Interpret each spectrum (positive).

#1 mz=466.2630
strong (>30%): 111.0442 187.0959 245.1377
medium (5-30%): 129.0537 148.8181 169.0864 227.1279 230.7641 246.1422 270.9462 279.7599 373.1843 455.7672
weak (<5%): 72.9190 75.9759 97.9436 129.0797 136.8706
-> Ion C21H40NO10+, likely [M+NH4]+ of C21H36O10; structure open. Confidence 0.94. Eluted at 8.3 min.
Ranked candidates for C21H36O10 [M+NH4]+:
  CC(O)COC(=O)CCCCC(=O)OCC(C)OC(=O)CCCCC(=O)OCC(C)O (in silico) 6%
  CC(COC(=O)CCCCC(=O)O)OCC(C)OCC(C)OC(=O)CCCCC(=O)O 4%
  not listed 90%
Assigned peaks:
  373.1843 C18H29O8+ (loss of C3H11NO2)
  245.1377 C12H21O5+
  227.1279 C12H19O4+
  187.0959 C9H15O4+
  169.0864 C9H13O3+
  129.0537 C6H9O3+
  111.0442 C6H7O2+

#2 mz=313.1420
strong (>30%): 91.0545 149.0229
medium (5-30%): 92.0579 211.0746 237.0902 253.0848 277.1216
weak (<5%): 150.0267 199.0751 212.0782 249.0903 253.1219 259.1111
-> Ion formula C19H21O4+; adduct and structure open. Confidence 1.00. Eluted at 8.4 min.
Assigned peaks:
  277.1216 C19H17O2+ (loss of 2 H2O)
  259.1111 C19H15O+ (loss of 3 H2O)
  253.0848 C16H13O3+ (loss of C3H8O)
  237.0902 C16H13O2+ (loss of C3H8O2)
  211.0746 C14H11O2+ (loss of C5H10O2)
  149.0229 C8H5O3+ (loss of C11H16O)
  91.0545 C7H7+

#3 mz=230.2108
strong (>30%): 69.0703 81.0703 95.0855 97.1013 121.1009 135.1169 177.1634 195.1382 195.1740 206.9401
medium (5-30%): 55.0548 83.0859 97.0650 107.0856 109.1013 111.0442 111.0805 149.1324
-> Ion C13H28NO2+, likely [M+NH4]+ of C13H24O2; structure open. Confidence 0.93. Eluted at 8.4 min.
Assigned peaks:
  195.1740 C13H23O+ (loss of H2O + NH3)
  177.1634 C13H21+ (loss of 2 H2O + NH3)
  149.1324 C11H17+ (loss of C2H11NO2)
  135.1169 C10H15+ (loss of C3H13NO2)
  121.1009 C9H13+ (loss of C4H15NO2)
  111.0805 C7H11O+ (loss of C6H17NO)
  109.1013 C8H13+ (loss of C5H15NO2)
  107.0856 C8H11+ (loss of C5H17NO2)
  97.1013 C7H13+ (loss of C6H15NO2)
  97.0650 C6H9O+ (loss of C7H19NO)
  95.0855 C7H11+ (loss of C6H17NO2)
  83.0859 C6H11+ (loss of C7H17NO2)
  81.0703 C6H9+ (loss of C7H19NO2)
  69.0703 C5H9+ (loss of C8H19NO2)
  55.0548 C4H7+ (loss of C9H21NO2)

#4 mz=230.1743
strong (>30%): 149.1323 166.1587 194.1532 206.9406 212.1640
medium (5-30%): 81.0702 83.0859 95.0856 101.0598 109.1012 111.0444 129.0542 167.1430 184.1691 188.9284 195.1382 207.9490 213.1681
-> Ion formula C12H24NO3+; adduct and structure open. Confidence 1.00. Eluted at 8.2 min.
Assigned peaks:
  212.1640 C12H22NO2+ (loss of H2O)
  195.1382 C12H19O2+ (loss of H2O + NH3)
  194.1532 C12H20NO+ (loss of 2 H2O)
  184.1691 C11H22NO+ (loss of CH2O2)
  167.1430 C11H19O+ (loss of CH5NO2)
  166.1587 C11H20N+ (loss of CH2O2 + H2O)
  149.1323 C11H17+ (loss of CH7NO3)
  129.0542 C6H9O3+ (loss of C6H15N)
  111.0444 C6H7O2+ (loss of C6H17NO)
  109.1012 C8H13+ (loss of C4H11NO3)
  101.0598 C5H9O2+ (loss of C7H15NO)
  95.0856 C7H11+ (loss of C5H13NO3)
  83.0859 C6H11+ (loss of C6H13NO3)
  81.0702 C6H9+ (loss of C6H15NO3)

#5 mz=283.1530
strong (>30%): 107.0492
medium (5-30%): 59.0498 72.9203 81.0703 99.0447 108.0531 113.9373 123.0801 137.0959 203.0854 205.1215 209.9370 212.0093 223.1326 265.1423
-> Ion C15H23O5+, likely [M+H]+ of C15H22O5; structure open. Confidence 0.91. Eluted at 8.1 min.
Ranked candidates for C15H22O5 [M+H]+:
  artemisinin, CC1CCC2C(C)C(=O)OC3OC4(C)CCC1C32OO4 34%
  not listed 66%
Assigned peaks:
  265.1423 C15H21O4+ (loss of H2O)
  223.1326 C13H19O3+ (loss of C2H4O2)
  205.1215 C13H17O2+ (loss of C2H6O3)
  137.0959 C9H13O+ (loss of C6H10O4)
  123.0801 C8H11O+ (loss of C7H12O4)
  107.0492 C7H7O+ (loss of C8H16O4)
  99.0447 C5H7O2+ (loss of C10H16O3)
  81.0703 C6H9+
  59.0498 C3H7O+

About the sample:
The study covers: Bacteria, Fungi
Instrument: Q Exactive Plus
Setting: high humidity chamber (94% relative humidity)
Material: building material coupon swab
Data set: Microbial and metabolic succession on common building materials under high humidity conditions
Tags: metabolomics, built environment
